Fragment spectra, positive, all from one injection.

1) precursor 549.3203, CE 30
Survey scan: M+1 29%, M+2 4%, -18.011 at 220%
72.0809 = 3; 81.0705 = 2; 86.0968 = 5 = C5H12N+; 107.0853 = 3; 126.0220 = 53 = C2H8NO3S+
145.1017 = 3; 157.1017 = 4 = C12H13+; 159.1172 = 7 = C12H15+; 175.1119 = 4 = C12H15O+; 185.1318 = 3
197.1318 = 5 = C15H17+; 199.1456 = 3; 206.0501 = 3; 207.9977 = 4; 208.0634 = 3
211.1474 = 3; 213.1635 = 3; 253.1949 = 4 = C19H25+; 255.0653 = 38; 307.2420 = 7
317.2253 = 4 = C16H33N2O2S+; 325.2530 = 3; 335.2374 = 17; 342.3133 = 2; 353.2475 = 21
371.2562 = 7; 419.3228 = 2; 435.3284 = 4; 444.2551 = 3; 450.2596 = 3
460.2520 = 23 = C26H38NO4S+ (H11NO4 lost); 462.2622 = 3; 478.1834 = 4; 478.2626 = 100 = C26H40NO5S+ (H9NO3 lost); 496.2729 = 76 = C26H42NO6S+ (2 H2O + NH3 lost)
514.2866 = 6
Assignment: Likely formula C26H45NO8S ([M+NH4]+, ion C26H49N2O8S+). tR 249 s.
Ranked candidates for C26H45NO8S [M+NH4]+: 0.09 CC(CCC(=O)NCCS(=O)(=O)O)C1CCC2(O)C3C(O)CC4CC(O)CC(O)C4(C)C3CCC12C; 0.05 CC(CCC(=O)NCCS(=O)(=O)O)C1CCC2C3C(O)CC4C(O)C(O)CCC4(C)C3CC(O)C12C; 0.04 CC(CCC(=O)NCCS(=O)(=O)O)C1CCC2C3C(O)C(O)C4CC(O)C(O)CC4(C)C3CCC12C (in silico); 0.82 none of these

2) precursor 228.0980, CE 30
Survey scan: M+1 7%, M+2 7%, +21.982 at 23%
112.0504 = 100 = C4H6N3O+ (C5H8O3 lost); 228.0982 = 7 = precursor
Assignment: Likely formula C9H13N3O4 ([M+H]+, ion C9H14N3O4+). tR 250 s.
Ranked candidates for C9H13N3O4 [M+H]+: 0.45 Deoxycytidine, N=c1ccn(C2CC(O)C(CO)O2)c(O)n1; 0.05 O=c1nccc(NC2CC(O)C(CO)O2)[nH]1; 0.50 none of these

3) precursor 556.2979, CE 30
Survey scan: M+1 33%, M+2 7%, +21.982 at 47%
70.0652 = 34 = C4H8N+; 72.0808 = 16 = C4H10N+; 74.0601 = 11 = C3H8NO+; 112.0503 = 2; 116.0707 = 11 = C5H10NO2+
209.0921 = 9 = C10H13N2O3+; 213.1235 = 100 = C10H17N2O3+; 227.1028 = 8 = C10H15N2O4+; 245.1135 = 2; 298.1754 = 2
316.1868 = 4; 326.1705 = 9 = C15H24N3O5+; 344.1813 = 5 = C15H26N3O6+
Assignment: Likely formula C25H41N5O9 ([M+H]+, ion C25H42N5O9+). tR 250 s.
Ranked candidates for C25H41N5O9 [M+H]+: 0.20 CC(=O)NC(C(=O)NC(C(=O)NC(C(=O)N1CCCC1C(=O)N1CCCC1C(=O)O)C(C)C)C(C)O)C(C)O (in silico); 0.80 none of these

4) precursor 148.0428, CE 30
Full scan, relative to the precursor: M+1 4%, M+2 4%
58.9953 = 100 = C2H3S+ (C3H7NO2 lost); 60.0810 = 57 = C3H10N+ (C2O2S lost); 74.0790 = 20; 76.0218 = 36 = C2H6NS+ (C3H4O2 lost); 85.0110 = 92 = C4H5S+ (CH5NO2 lost)
86.9902 = 56 = C3H3OS+ (C2H7NO lost); 102.0374 = 75 = C4H8NS+ (CH2O2 lost); 105.0004 = 48 = C3H5O2S+ (C2H5N lost); 131.0159 = 64 = C5H7O2S+ (NH3 lost); 133.9827 = 18
148.0426 = 20 = precursor
Assignment: Ion formula C5H10NO2S+; adduct and structure open. Class: Carboxylic acids and derivatives. tR 251 s.

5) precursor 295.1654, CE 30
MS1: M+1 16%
86.0969 = 3; 91.0546 = 2; 119.0492 = 4 = C8H7O+ (C7H16N2O3 lost); 121.0649 = 2; 132.1019 = 2
136.0758 = 100 = C8H10NO+ (C7H13NO3 lost); 249.1599 = 2; 278.1392 = 3; 295.1656 = 14 = precursor
Assignment: H-Tyr-Leu-OH, CC(C)CC(NC(=O)C(N)Cc1ccc(O)cc1)C(=O)O or a close isomer (C15H22N2O4, [M+H]+). tR 252 s.
Ranked candidates for C15H22N2O4 [M+H]+: 0.40 H-Tyr-Leu-OH, CC(C)CC(NC(=O)C(N)Cc1ccc(O)cc1)C(=O)O; 0.09 H-Tyr-Ile-OH, CCC(C)C(NC(=O)C(N)Cc1ccc(O)cc1)C(=O)O; 0.51 none of these

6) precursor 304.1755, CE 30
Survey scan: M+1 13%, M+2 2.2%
60.0810 = 10 = C3H10N+; 69.0700 = 3 = C5H9+; 73.0646 = 1; 80.0498 = 1; 85.0289 = 36 = C4H5O2+
97.0650 = 4 = C6H9O+; 115.0753 = 6 = C6H11O2+ (C8H15NO4 lost); 125.0598 = 32 = C7H9O2+ (C7H17NO4 lost); 143.0705 = 12 = C7H11O3+ (C7H15NO3 lost); 144.1020 = 2 = C7H14NO2+ (C7H12O4 lost)
161.0812 = 2 = C7H13O4+ (C7H13NO2 lost); 199.0965 = 1; 208.1478 = 2; 227.0915 = 9 = C11H15O5+ (C3H11NO lost); 245.1020 = 10 = C11H17O6+ (C3H9N lost)
245.1294 = 1; 304.1755 = 100 = precursor
Assignment: Fragments are those of a acylcarnitine. Mass fits CAR 7:1;O2, C14H25NO6, as [M+H]+. tR 252 s.

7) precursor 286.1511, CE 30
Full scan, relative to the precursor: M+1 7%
56.0499 = 2; 59.0606 = 59 = C2H7N2+; 69.0699 = 5 = C5H9+; 86.0970 = 16 = C5H12N+; 99.0554 = 10 = C4H7N2O+ (C7H13N3O3 lost)
112.0505 = 100 = C4H6N3O+ (C7H14N2O3 lost); 115.0502 = 3; 127.0502 = 26 = C5H7N2O2+ (C6H13N3O2 lost); 141.1025 = 16 = C7H13N2O+ (C4H7N3O3 lost); 155.0454 = 4
155.1180 = 6 = C8H15N2O+ (C3H5N3O3 lost); 169.0973 = 8 = C8H13N2O2+ (C3H7N3O2 lost); 172.0722 = 14 = C6H10N3O3+ (C5H10N2O lost); 183.1129 = 10 = C9H15N2O2+ (C2H5N3O2 lost); 211.1081 = 16 = C10H15N2O3+ (CH5N3O lost)
228.0979 = 6 = C9H14N3O4+ (C2H6N2 lost); 240.1344 = 57; 268.1292 = 3
Assignment: Tentative composition C11H20N5O4+. tR 253 s.

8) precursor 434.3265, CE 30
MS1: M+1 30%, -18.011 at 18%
81.0704 = 3; 95.0857 = 3; 105.0698 = 3; 107.0857 = 4 = C8H11+; 126.0913 = 8 = C7H12NO+
128.1071 = 3; 133.1015 = 3; 145.1013 = 4; 147.1168 = 3; 157.1015 = 4 = C12H13+
159.1171 = 6 = C12H15+; 161.1324 = 3; 171.1163 = 3; 185.1333 = 3; 197.1331 = 3
199.1482 = 8 = C15H19+; 209.1326 = 13 = C16H17+; 211.1478 = 4 = C16H19+; 213.1635 = 10 = C16H21+; 223.1481 = 3
225.1646 = 5 = C17H21+; 227.1430 = 11 = C16H19O+; 227.1796 = 6 = C17H23+; 241.1954 = 3; 272.2005 = 3
295.2056 = 5; 295.2437 = 3; 298.2177 = 3; 317.2263 = 3; 319.2420 = 20 = C24H31+ (C2H13NO4 lost)
335.2369 = 10 = C24H31O+ (C2H13NO3 lost); 337.2526 = 65 = C24H33O+ (C2H11NO3 lost); 355.2631 = 18 = C24H35O2+ (C2H9NO2 lost); 380.2947 = 100 = C26H38NO+ (3 H2O lost); 398.3054 = 20 = C26H40NO2+ (2 H2O lost)
434.3255 = 4 = precursor
Assignment: Ion formula C26H44NO4+; adduct and structure open. tR 253 s.

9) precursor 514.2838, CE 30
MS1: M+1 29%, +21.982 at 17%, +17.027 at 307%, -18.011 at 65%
95.0857 = 9 = C7H11+; 107.0856 = 11 = C8H11+; 126.0219 = 85 = C2H8NO3S+; 145.1017 = 7 = C11H13+; 147.1170 = 10 = C11H15+
157.1013 = 7 = C12H13+; 159.1170 = 15 = C12H15+; 161.1329 = 9 = C12H17+; 171.1170 = 7 = C13H15+; 173.1321 = 7 = C13H17+
175.1117 = 8 = C12H15O+; 185.1323 = 8 = C14H17+; 197.1331 = 8 = C15H17+; 199.1485 = 13 = C15H19+; 208.0641 = 7 = C7H14NO4S+
209.1320 = 9 = C16H17+; 211.1479 = 8 = C16H19+; 213.1639 = 13 = C16H21+; 225.1645 = 7 = C17H21+; 307.2418 = 16 = C23H31+
317.2260 = 9 = C24H29+ (C2H15NO7S lost); 319.2417 = 9 = C24H31+ (C2H13NO7S lost); 320.2590 = 11 = C20H34NO2+ (C6H10O5S lost); 335.2368 = 35 = C24H31O+ (C2H13NO6S lost); 337.2533 = 27 = C24H33O+ (C2H11NO6S lost)
353.2486 = 41 = C24H33O2+ (C2H11NO5S lost); 354.2796 = 12 = C24H36NO+ (C2H8O6S lost); 355.2631 = 93 = C24H35O2+ (C2H9NO5S lost); 371.2584 = 20 = C24H35O3+ (C2H9NO4S lost); 373.2738 = 35 = C24H37O3+ (C2H7NO4S lost)
380.2951 = 46; 398.3049 = 14; 460.2524 = 46 = C26H38NO4S+ (3 H2O lost); 478.2624 = 100 = C26H40NO5S+ (2 H2O lost); 479.2652 = 7
496.2722 = 30 = C26H42NO6S+ (H2O lost)
Assignment: Ion formula C26H44NO7S+; adduct and structure open. tR 253 s.

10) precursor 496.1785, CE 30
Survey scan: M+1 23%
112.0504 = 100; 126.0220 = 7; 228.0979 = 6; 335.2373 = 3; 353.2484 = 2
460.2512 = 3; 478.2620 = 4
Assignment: No annotation. tR 255 s.

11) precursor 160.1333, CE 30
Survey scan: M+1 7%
55.0546 = 1; 58.0654 = 6 = C3H8N+ (C5H10O2 lost); 59.0495 = 1 = C3H7O+ (C5H11NO lost); 59.0732 = 4; 60.0810 = 20 = C3H10N+ (C5H8O2 lost)
101.0598 = 1; 118.0860 = 1; 160.1332 = 100 = precursor
Assignment: Ion formula C8H18NO2+; adduct and structure open. tR 257 s.

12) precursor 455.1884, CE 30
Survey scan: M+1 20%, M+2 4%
112.0505 = 100 = C4H6N3O+; 228.0979 = 9 = C9H14N3O4+
Assignment: Ion formula C18H27N6O8+; adduct and structure open. tR 258 s.
Ranked candidates for C9H13N3O4 [2M+H]+: 0.30 Deoxycytidine, N=c1ccn(C2CC(O)C(CO)O2)c(O)n1; 0.03 CC1OC(n2ccc(N)nc2=O)C(O)C1O; 0.67 none of these

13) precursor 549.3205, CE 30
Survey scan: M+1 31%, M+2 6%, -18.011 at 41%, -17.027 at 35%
57.0702 = 3; 120.9663 = 5; 126.0222 = 20 = C2H8NO3S+; 145.1015 = 3; 171.1162 = 3
195.0030 = 3; 197.1322 = 5 = C15H17+; 199.1488 = 4; 207.9987 = 8; 213.1642 = 4 = C16H21+
224.0597 = 3; 225.1622 = 2; 253.1949 = 5 = C19H25+; 255.0653 = 2; 307.2420 = 11
335.2368 = 10; 341.3041 = 3; 342.3087 = 10; 350.1397 = 3; 353.2464 = 3
444.2591 = 9 = C22H38NO8+ (C4H11NS lost); 460.2530 = 9 = C26H38NO4S+ (H11NO4 lost); 461.2642 = 5; 462.2672 = 28; 478.2628 = 100 = C26H40NO5S+ (H9NO3 lost)
496.2738 = 24 = C26H42NO6S+ (2 H2O + NH3 lost); 514.2878 = 10; 532.2955 = 3
Assignment: Likely formula C26H45NO8S ([M+NH4]+, ion C26H49N2O8S+). tR 258 s.
Ranked candidates for C26H45NO8S [M+NH4]+: 0.27 CC(CC(O)C(=O)NCCS(=O)(=O)O)C1CCC2C3C(O)CC4CC(O)CCC4(C)C3CC(O)C12C; 0.06 CC(CC(O)C(=O)NCCS(=O)(=O)O)C1CC(O)C2C3C(O)CC4CC(O)CCC4(C)C3CCC12C; 0.67 none of these

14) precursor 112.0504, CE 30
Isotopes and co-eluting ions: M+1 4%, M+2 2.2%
69.0448 = 6 = C3H5N2+ (HNCO lost); 94.0403 = 3 = C4H4N3+ (H2O lost); 95.0243 = 16 = C4H3N2O+ (NH3 lost); 112.0505 = 100 = precursor
Assignment: Ion formula C4H6N3O+; adduct and structure open. May be an in-source fragment. tR 261 s.

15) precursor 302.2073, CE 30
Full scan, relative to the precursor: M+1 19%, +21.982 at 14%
72.0808 = 60 = C4H10N+; 86.0969 = 29 = C5H12N+; 102.0914 = 4 = C5H12NO+; 132.1019 = 12 = C6H14NO2+ (C8H14N2O2 lost); 143.1180 = 100 = C7H15N2O+ (C7H13NO3 lost)
157.1337 = 3; 171.1129 = 61 = C8H15N2O2+ (C6H13NO2 lost); 189.1233 = 5 = C8H17N2O3+ (C6H11NO lost); 231.1695 = 4 = C11H23N2O3+ (C3H5NO lost)
Assignment: Likely formula C14H27N3O4 ([M+H]+, ion C14H28N3O4+). tR 261 s.
Ranked candidates for C14H27N3O4 [M+H]+: 0.09 Ala-Val-Ile, CCC(C)C(NC(=O)C(NC(=O)C(C)N)C(C)C)C(=O)O; 0.09 Ala-Val-Leu, CC(C)CC(NC(=O)C(NC(=O)C(C)N)C(C)C)C(=O)O; 0.82 none of these

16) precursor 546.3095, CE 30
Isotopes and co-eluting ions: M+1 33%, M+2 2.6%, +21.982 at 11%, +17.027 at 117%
138.0221 = 8; 141.0339 = 3; 156.0326 = 40 = C3H10NO4S+; 159.1166 = 2 = C12H15+; 199.1485 = 4 = C15H19+
209.1328 = 9 = C16H17+; 211.1489 = 2 = C16H19+; 213.1633 = 4 = C16H21+; 225.1640 = 2 = C17H21+; 227.1432 = 8 = C16H19O+
227.1792 = 3 = C17H23+; 238.0742 = 4 = C8H16NO5S+; 295.2420 = 2 = C22H31+; 319.2419 = 14 = C24H31+; 337.2526 = 36 = C24H33O+
492.2781 = 100 = C27H42NO5S+ (3 H2O lost); 510.2896 = 9 = C27H44NO6S+ (2 H2O lost)
Assignment: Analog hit: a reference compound | CC(CCC(=O)NC(CS(=O)(=O)O)C(=O)O)C1CCC2C3C(O)CC4CC(O)CCC4(C)C3CC(O)C12C | [M+H]+ | delta -13.9793 | +H2 -O. So [M+H]+ of C27H47NO8S. Reads as a carbonyl reduced to CH2. The formula is firmer than the structure. tR 262 s.

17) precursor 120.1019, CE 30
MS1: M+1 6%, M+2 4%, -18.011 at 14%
58.0655 = 3; 59.0732 = 3; 60.0810 = 3; 102.0914 = 100 = C5H12NO+ (H2O lost); 120.1019 = 91 = precursor
Assignment: Ion formula C5H14NO2+; adduct and structure open. tR 262 s.
Ranked candidates for C5H13NO2 [M+H]+: 0.47 1-hydroxy-2-(trimethylazaniumyl)ethanolate, C[N+](C)(C)CC([O-])O; 0.53 none of these

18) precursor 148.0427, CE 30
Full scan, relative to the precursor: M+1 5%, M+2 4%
53.9480 = 10; 55.0183 = 16 = C3H3O+ (C2H7NOS lost); 58.9952 = 85 = C2H3S+ (C3H7NO2 lost); 62.9654 = 11; 76.0217 = 26 = C2H6NS+ (C3H4O2 lost)
85.0110 = 100 = C4H5S+ (CH5NO2 lost); 86.9901 = 71 = C3H3OS+ (C2H7NO lost); 102.0374 = 60 = C4H8NS+ (CH2O2 lost); 105.0005 = 41 = C3H5O2S+ (C2H5N lost); 111.9044 = 10
131.0164 = 65 = C5H7O2S+ (NH3 lost); 148.0425 = 36 = precursor
Assignment: Ion formula C5H10NO2S+; adduct and structure open. tR 264 s.

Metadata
Mass spectrometer: Thermo Q Exactive HF hybrid Orbitrap
Study design: Mice of the genetically resistant CBA/J strain were switched for two days to a free L-amino acid diet, a casein diet or vivarium chow, without infection. Small intestinal content metabolomics asks how dietary amino acids change the gut metabolome that supports Salmonella Typhimurium colonization.
Run details: run type: pooled QC; material: Feces; chromatography: HILIC; XBridge BEH Amide (100 x 2.1mm,2.5um)
Project: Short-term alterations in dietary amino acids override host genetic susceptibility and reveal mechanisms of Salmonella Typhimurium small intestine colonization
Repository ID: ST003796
